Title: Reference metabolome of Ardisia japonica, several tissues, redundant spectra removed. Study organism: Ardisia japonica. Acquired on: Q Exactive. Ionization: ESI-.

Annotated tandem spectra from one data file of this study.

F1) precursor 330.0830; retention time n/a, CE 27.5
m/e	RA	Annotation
168.030	100	C7H6NO4- (loss of C6H10O5)
330.083	22	C13H16NO9- (precursor)
138.032	5
169.034	3
Annotation?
Likely formula C13H17NO9 ([M-H]-, ion C13H16NO9-).

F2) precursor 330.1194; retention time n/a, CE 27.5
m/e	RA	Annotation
150.056	100	C8H8NO2- (loss of C6H12O6)
312.109	58	C14H18NO7- (loss of H2O)
122.061	39	C7H8NO-
330.120	39	C14H20NO8- (precursor)
59.014	38	C2H3O2-
169.014	25	C7H5O5- (loss of C7H15NO3)
125.024	23	C6H5O3-
87.009	21	C3H3O3-
136.077	18	C8H10NO- (loss of C6H10O7)
71.014	11	C3H3O2-
Which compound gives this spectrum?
Likely formula C14H21NO8 ([M-H]-, ion C14H20NO8-). Likely class: Pyridines and derivatives.
Possible structures for C14H21NO8 [M-H]- (probability): 0.26 Pyridoxine + O-Hex, Cc1ncc(COC2OC(CO)C(O)C(O)C2O)c(CO)c1O; 0.12 Cc1ncc(COC2(CO)OC(CO)C(O)C2O)c(CO)c1O; 0.07 Cc1ncc(COCC2OC(O)C(O)C(O)C2O)c(CO)c1O; 0.55 not listed

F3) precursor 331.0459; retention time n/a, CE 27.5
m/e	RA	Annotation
165.019	100	C8H5O4- (loss of C8H6O4)
137.024	23	C7H5O3- (loss of C9H6O5)
121.030	5	C7H5O2-
331.044	4	C16H11O8- (precursor)
97.029	4
166.023	3
Best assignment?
Composition C16H11O8-; not identified further.

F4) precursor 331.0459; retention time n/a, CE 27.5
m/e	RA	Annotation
228.043	100	C13H8O4-•
200.048	90	C12H8O3-•
255.030	72
187.040	69	C11H7O3- (loss of C5H4O5)
243.066	60	C14H11O4- (loss of C2O4)
287.056	56	C15H11O6- (loss of CO2)
121.030	44	C7H5O2-
193.014	38	C9H5O5- (loss of C7H6O3)
199.040	37	C12H7O3- (loss of C4H4O5)
59.014	36	C2H3O2-
Which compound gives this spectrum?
Likely formula C16H12O8 ([M-H]-, ion C16H11O8-).

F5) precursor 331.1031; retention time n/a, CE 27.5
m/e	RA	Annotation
169.051	100	C8H9O4- (loss of C6H10O5)
139.040	77	C7H7O3- (loss of C7H12O6)
331.103	28	C14H19O9- (precursor)
169.014	11	C7H5O5- (loss of C7H14O4)
125.024	6	C6H5O3-
241.036	5	C10H9O7- (loss of C4H10O2)
271.046	4	C11H11O8- (loss of C3H8O)
211.025	4	C9H7O6- (loss of C5H12O3)
170.054	4
Identity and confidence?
Composition C14H19O9-; not identified further.

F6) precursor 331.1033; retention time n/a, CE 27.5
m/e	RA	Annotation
153.019	100	C7H5O4- (loss of C7H14O5)
168.043	54	C8H8O4-•
167.035	11	C8H7O4- (loss of C6H12O5)
169.051	10	C8H9O4- (loss of C6H10O5)
137.996	8
110.001	7
331.103	6	C14H19O9- (precursor)
125.024	6	C6H5O3-
154.026	4
What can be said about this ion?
Composition C14H19O9-; not identified further.

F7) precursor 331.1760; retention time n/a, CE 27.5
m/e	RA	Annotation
59.014	100	C2H3O2-
71.014	5	C3H3O2-
289.165	5	C14H25O6- (loss of C2H2O)
101.024	4
What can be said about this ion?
Likely formula C16H28O7 ([M-H]-, ion C16H27O7-).

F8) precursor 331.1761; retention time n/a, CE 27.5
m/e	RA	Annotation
71.014	100	C3H3O2-
101.024	77	C4H5O3-
161.046	61	C6H9O5- (loss of C10H18O2)
59.014	52	C2H3O2-
85.029	50	C4H5O2-
113.024	41	C5H5O3-
73.029	39	C3H5O2-
331.176	23	C16H27O7- (precursor)
83.014	16	C4H3O2-
99.009	14	C4H3O3-
Annotation?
Likely formula C16H28O7 ([M-H]-, ion C16H27O7-). Likely class: Prenol lipids.

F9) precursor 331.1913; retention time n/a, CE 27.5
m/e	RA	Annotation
331.191	100	C20H27O4- (precursor)
179.035	27	C9H7O4- (loss of C11H20)
193.050	10	C10H9O4- (loss of C10H18)
166.027	9	C8H6O4-•
236.105	7	C13H16O4-•
138.032	5	C7H6O3-•
110.037	5	C6H6O2-•
235.097	4	C13H15O4- (loss of C7H12)
137.024	3	C7H5O3- (loss of C13H22O)
303.196	3	C19H27O3- (loss of CO)
Identity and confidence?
Likely formula C20H28O4 ([M-H]-, ion C20H27O4-).
Possible structures for C20H28O4 [M-H]- (probability): 0.12 CC=CCC=CCCCCCCCC1=C(O)C(=O)C(C)=C(O)C1=O (in silico); 0.88 not listed

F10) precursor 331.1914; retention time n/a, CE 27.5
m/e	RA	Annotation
331.192	100	C20H27O4- (precursor)
191.035	66	C10H7O4- (loss of C10H20)
316.168	37	C19H24O4-•
149.025	10	C8H5O3- (loss of C12H22O)
163.040	10	C9H7O3- (loss of C11H20O)
173.024	10
205.050	8	C11H9O4- (loss of C9H18)
110.001	8
152.012	7	C7H4O4-•
273.114	6	C16H17O4- (loss of C4H10)
What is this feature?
Likely formula C20H28O4 ([M-H]-, ion C20H27O4-).

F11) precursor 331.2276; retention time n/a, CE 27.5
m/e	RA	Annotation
331.228	100	C21H31O3- (precursor)
303.233	12	C20H31O2- (loss of CO)
105.035	3	C7H5O-
285.222	3	C20H29O- (loss of CH2O2)
329.212	3
55.019	2	C3H3O-
164.047	2	C9H8O3-•
177.056	2	C10H9O3- (loss of C11H22)
136.053	1	C8H8O2-•
77.040	1	C6H5-
What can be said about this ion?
Composition C21H31O3-; not identified further.

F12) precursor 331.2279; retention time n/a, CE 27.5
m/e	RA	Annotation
123.045	100	C7H7O2-
331.228	71	C21H31O3- (precursor)
81.035	41	C5H5O-
What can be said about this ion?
Composition C21H31O3-; not identified further.

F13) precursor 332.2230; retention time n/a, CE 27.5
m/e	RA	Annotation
332.223	100	C20H30NO3- (precursor)
122.025	58	C6H4NO2-
136.040	24	C7H6NO2- (loss of C13H24O)
164.035	9	C8H6NO3- (loss of C12H24)
260.165	8	C16H22NO2- (loss of C4H8O)
123.033	5
317.199	4
246.150	3	C15H20NO2- (loss of C5H10O)
150.020	3	C7H4NO3- (loss of C13H26)
192.103	3	C11H14NO2- (loss of C9H16O)
What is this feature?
Likely formula C20H31NO3 ([M-H]-, ion C20H30NO3-).

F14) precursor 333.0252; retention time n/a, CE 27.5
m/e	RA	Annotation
245.045	100	C13H9O5- (loss of C2O4)
289.035	89	C14H9O7- (loss of CO2)
137.024	89	C7H5O3- (loss of C8H4O6)
125.024	70
247.024	62	C12H7O6- (loss of C3H2O3)
151.004	49
217.051	37	C12H9O4- (loss of C3O5)
109.030	34
221.045	33
152.012	32	C7H4O4-•
Annotation?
Likely formula C15H10O9 ([M-H]-, ion C15H9O9-).

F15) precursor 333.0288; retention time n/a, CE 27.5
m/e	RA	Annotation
191.071	100	C11H11O3- (loss of CH2O6S)
209.082	84	C11H13O4- (loss of CO5S)
253.072	43	C12H13O6- (loss of SO3)
333.028	19	C12H13O9S- (precursor)
289.036	18
123.082	13	C8H11O-
96.960	10	HO4S-
147.082	8	C10H11O- (loss of C2H2O8S)
165.092	8	C10H13O2- (loss of C2O7S)
271.028	6	C11H11O6S- (loss of CH2O3)
What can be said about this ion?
Likely formula C12H14O9S ([M-H]-, ion C12H13O9S-).

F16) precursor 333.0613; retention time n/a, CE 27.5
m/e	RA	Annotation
333.061	100	C16H13O8- (precursor)
72.993	31	C2HO3-
125.024	30	C6H5O3-
271.061	26	C15H11O5- (loss of CH2O3)
124.017	23	C6H4O3-•
119.050	23	C8H7O-
227.071	18	C14H11O3- (loss of C2H2O5)
123.009	16
287.056	8	C15H11O6- (loss of CH2O2)
315.051	8	C16H11O7- (loss of H2O)
Best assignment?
Composition C16H13O8-; not identified further.

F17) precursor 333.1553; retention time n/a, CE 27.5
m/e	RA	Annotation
333.155	100	C15H25O8- (precursor)
59.014	28	C2H3O2-
171.103	15	C9H15O3- (loss of C6H10O5)
71.014	14	C3H3O2-
101.024	9	C4H5O3-
89.024	8	C3H5O3-
113.024	4	C5H5O3-
85.030	4	C4H5O2-
153.092	4	C9H13O2- (loss of C6H12O6)
119.035	2	C4H7O4-
Best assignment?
Likely formula C15H26O8 ([M-H]-, ion C15H25O8-).

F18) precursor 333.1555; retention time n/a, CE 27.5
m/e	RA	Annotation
333.155	100	C15H25O8- (precursor)
72.993	62	C2HO3-
59.014	26	C2H3O2-
253.144	19	C14H21O4- (loss of CH4O4)
209.155	16	C13H21O2- (loss of C2H4O6)
211.134	10	C12H19O3- (loss of C3H6O5)
199.133	6	C11H19O3- (loss of C4H6O5)
315.145	6	C15H23O7- (loss of H2O)
71.014	5	C3H3O2-
297.133	4
What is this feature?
Likely formula C15H26O8 ([M-H]-, ion C15H25O8-).

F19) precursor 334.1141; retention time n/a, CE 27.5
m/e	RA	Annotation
59.014	100	C2H3O2-
61.988	86
187.098	53	C9H15O4- (loss of C4H5NO5)
72.993	49	C2HO3-
71.014	46	C3H3O2-
101.024	35	C4H5O3-
89.025	34	C3H5O3-
177.019	32	C9H5O4- (loss of C4H15NO5)
85.030	29	C4H5O2-
260.122	26
Best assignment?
Best ion formula, uncertain: C13H20NO9-.

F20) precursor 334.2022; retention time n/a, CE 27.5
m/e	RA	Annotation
291.196	100	C18H27O3- (loss of HNCO)
61.988	28
317.213	28
122.038	27	C7H6O2-•
316.236	18
Best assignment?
Composition C19H28NO4-; not identified further.
